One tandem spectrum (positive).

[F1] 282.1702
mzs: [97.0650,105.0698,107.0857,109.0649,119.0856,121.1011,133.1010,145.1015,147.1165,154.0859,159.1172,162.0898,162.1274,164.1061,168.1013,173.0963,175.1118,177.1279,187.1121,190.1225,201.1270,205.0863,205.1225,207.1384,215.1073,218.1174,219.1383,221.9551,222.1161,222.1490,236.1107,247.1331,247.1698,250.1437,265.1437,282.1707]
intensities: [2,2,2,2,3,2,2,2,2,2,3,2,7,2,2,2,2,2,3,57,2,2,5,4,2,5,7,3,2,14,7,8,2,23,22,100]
ann: [null,"C8H9+","C8H11+",null,"C9H11+",null,null,null,"C11H15+",null,"C12H15+",null,"C11H16N+",null,"C9H14NO2+",null,"C12H15O+",null,"C13H15O+","C12H16NO+",null,"C12H13O3+","C13H17O2+","C13H19O2+",null,"C13H16NO2+","C14H19O2+",null,null,"C13H20NO2+",null,"C15H19O3+",null,"C14H20NO3+","C15H21O4+","C15H24NO4+ precursor"]
Annotation: The ion is C15H24NO4+. Observed at 8.7 min.

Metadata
MS platform: Q Exactive
Preparation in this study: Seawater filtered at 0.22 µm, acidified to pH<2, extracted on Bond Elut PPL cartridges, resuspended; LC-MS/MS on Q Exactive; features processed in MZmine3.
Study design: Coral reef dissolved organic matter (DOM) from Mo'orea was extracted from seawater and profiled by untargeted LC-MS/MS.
Run type: standard
Method: Q Exactive LC-MS/MS, PPL extract
Project: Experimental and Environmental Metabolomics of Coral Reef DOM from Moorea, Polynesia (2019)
